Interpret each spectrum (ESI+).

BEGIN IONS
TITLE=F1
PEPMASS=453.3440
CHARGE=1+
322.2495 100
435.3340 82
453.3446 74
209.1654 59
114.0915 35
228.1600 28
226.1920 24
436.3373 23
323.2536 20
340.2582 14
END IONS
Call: Ion formula C24H45N4O4+; adduct and structure open. Class: Lactams. Estimated probability 0.98. RT = 6.3 min.
Annotated peaks: m/z 453.3446 C24H45N4O4+ (precursor); m/z 435.3340 C24H43N4O3+; m/z 322.2495 C18H32N3O2+; m/z 228.1600 C12H22NO3+; m/z 226.1920 C12H24N3O+; m/z 209.1654 C12H21N2O+; m/z 114.0915 C6H12NO+

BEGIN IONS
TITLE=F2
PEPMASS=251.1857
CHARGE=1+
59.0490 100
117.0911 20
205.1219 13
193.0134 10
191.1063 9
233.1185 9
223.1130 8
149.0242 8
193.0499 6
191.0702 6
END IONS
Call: C12H27O5+; most likely C12H26O5 as [M+H]+. No structure assigned. Estimated probability 0.94. RT = 6.4 min.
Annotated peaks: m/z 117.0911 C6H13O2+; m/z 59.0490 C3H7O+
Chance of each structure for C12H26O5 [M+H]+: Tetrapropylene glycol, CC(O)COC(C)COC(C)COC(C)CO, p=48%; CC(O)COCC(C)OC(C)COCC(C)O, p=7%; CC(O)COC(C)COCC(C)OCC(C)O, p=4%; 1-[2-[2-(2-hydroxypropoxy)propoxy]propoxy]propan-2-ol, CC(O)COCC(C)OCC(C)OCC(C)O, p=4%; none of these, p=37%

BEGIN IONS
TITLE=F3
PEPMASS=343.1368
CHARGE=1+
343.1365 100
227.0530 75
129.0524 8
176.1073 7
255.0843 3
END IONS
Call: C14H24NaO8+; most likely C14H24O8 as [M+Na]+. No structure assigned. Estimated probability 0.99. RT = 6.2 min.
Annotated peaks: m/z 343.1365 C14H24NaO8+ (precursor); m/z 227.0530 C8H12NaO6+; m/z 129.0524 C4H10NaO3+

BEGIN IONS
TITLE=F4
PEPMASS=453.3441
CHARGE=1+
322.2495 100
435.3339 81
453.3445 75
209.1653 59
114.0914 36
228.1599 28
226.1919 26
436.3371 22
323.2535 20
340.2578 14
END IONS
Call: Ion formula C24H45N4O4+; adduct and structure open. Estimated probability 0.98. RT = 6.3 min.
Annotated peaks: m/z 453.3445 C24H45N4O4+ (precursor); m/z 435.3339 C24H43N4O3+; m/z 322.2495 C18H32N3O2+; m/z 228.1599 C12H22NO3+; m/z 226.1919 C12H24N3O+; m/z 209.1653 C12H21N2O+; m/z 114.0914 C6H12NO+

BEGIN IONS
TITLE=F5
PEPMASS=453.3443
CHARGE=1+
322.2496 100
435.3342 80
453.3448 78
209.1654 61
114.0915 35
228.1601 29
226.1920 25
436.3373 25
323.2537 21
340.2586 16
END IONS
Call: Ion formula C24H45N4O4+; adduct and structure open. Estimated probability 0.98. RT = 6.5 min.
Annotated peaks: m/z 453.3448 C24H45N4O4+ (precursor); m/z 435.3342 C24H43N4O3+; m/z 340.2586 C18H34N3O3+; m/z 322.2496 C18H32N3O2+; m/z 228.1601 C12H22NO3+; m/z 226.1920 C12H24N3O+; m/z 209.1654 C12H21N2O+; m/z 114.0915 C6H12NO+

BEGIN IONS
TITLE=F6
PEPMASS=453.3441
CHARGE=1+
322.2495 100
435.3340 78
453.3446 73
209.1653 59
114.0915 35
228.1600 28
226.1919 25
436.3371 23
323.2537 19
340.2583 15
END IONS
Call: Ion formula C24H45N4O4+; adduct and structure open. Estimated probability 0.98. RT = 6.4 min.
Annotated peaks: m/z 453.3446 C24H45N4O4+ (precursor); m/z 435.3340 C24H43N4O3+; m/z 322.2495 C18H32N3O2+; m/z 228.1600 C12H22NO3+; m/z 226.1919 C12H24N3O+; m/z 209.1653 C12H21N2O+; m/z 114.0915 C6H12NO+

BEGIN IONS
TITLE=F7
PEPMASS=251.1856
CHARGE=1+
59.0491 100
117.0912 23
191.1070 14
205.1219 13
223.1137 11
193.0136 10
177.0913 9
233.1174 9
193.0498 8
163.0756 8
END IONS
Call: C12H27O5+; most likely C12H26O5 as [M+H]+. No structure assigned. Class: Organooxygen compounds. Estimated probability 0.91. RT = 6.3 min.
Annotated peaks: m/z 117.0912 C6H13O2+; m/z 59.0491 C3H7O+
Chance of each structure for C12H26O5 [M+H]+: Tetrapropylene glycol, CC(O)COC(C)COC(C)COC(C)CO, p=48%; CC(O)COC(C)COCC(C)OCC(C)O, p=5%; none of these, p=47%

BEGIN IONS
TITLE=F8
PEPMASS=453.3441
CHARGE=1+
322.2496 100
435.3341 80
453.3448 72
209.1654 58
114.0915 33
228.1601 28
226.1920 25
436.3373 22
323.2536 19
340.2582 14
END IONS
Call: Ion formula C24H45N4O4+; adduct and structure open. Class: Lactams. Estimated probability 0.98. RT = 6.2 min.
Annotated peaks: m/z 453.3448 C24H45N4O4+ (precursor); m/z 435.3341 C24H43N4O3+; m/z 322.2496 C18H32N3O2+; m/z 228.1601 C12H22NO3+; m/z 226.1920 C12H24N3O+; m/z 209.1654 C12H21N2O+; m/z 114.0915 C6H12NO+

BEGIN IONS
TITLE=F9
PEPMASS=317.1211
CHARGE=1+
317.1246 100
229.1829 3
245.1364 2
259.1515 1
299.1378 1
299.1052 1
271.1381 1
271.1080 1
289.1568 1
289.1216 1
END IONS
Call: No confident match or formula. RT = 6.3 min

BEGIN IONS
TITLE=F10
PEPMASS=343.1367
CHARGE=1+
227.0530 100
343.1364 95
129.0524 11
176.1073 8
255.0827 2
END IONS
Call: C14H24NaO8+; most likely C14H24O8 as [M+Na]+. No structure assigned. Estimated probability 0.98. RT = 6.3 min.
Annotated peaks: m/z 343.1364 C14H24NaO8+ (precursor); m/z 227.0530 C8H12NaO6+; m/z 129.0524 C4H10NaO3+

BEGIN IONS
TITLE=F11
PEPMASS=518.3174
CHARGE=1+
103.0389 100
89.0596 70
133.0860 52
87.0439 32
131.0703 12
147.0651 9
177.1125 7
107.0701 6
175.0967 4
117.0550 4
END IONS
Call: C22H48NO12+; most likely C22H44O12 as [M+NH4]+. No structure assigned. Class: Carboxylic acids and derivatives. Estimated probability 0.93. RT = 6.2 min.
Annotated peaks: m/z 177.1125 C8H17O4+; m/z 175.0967 C8H15O4+; m/z 147.0651 C6H11O4+; m/z 133.0860 C6H13O3+; m/z 131.0703 C6H11O3+; m/z 117.0550 C5H9O3+; m/z 107.0701 C4H11O3+; m/z 103.0389 C4H7O3+; m/z 89.0596 C4H9O2+; m/z 87.0439 C4H7O2+
Chance of each structure for C22H44O12 [M+NH4]+: CCOC(=O)COCCOCCOCCOCCOCCOCCOCCOCCOCCO (in silico), p=20%; COC(=O)CCOCCOCCOCCOCCOCCOCCOCCOCCOCCO, p=3%; none of these, p=77%

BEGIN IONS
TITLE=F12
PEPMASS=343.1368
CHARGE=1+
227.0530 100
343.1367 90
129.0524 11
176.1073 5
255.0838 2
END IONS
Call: C14H24NaO8+; most likely C14H24O8 as [M+Na]+. No structure assigned. Estimated probability 0.99. RT = 6.3 min.
Annotated peaks: m/z 343.1367 C14H24NaO8+ (precursor); m/z 227.0530 C8H12NaO6+; m/z 129.0524 C4H10NaO3+

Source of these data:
Source given for the study: environmental samples
Instrument: Q Exactive
Preparation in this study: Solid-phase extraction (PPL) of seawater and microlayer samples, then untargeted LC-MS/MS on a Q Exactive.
Setting: seaspray mesocosm
Material: total organic matter
Extract: solid-phase extraction (PPL)
Data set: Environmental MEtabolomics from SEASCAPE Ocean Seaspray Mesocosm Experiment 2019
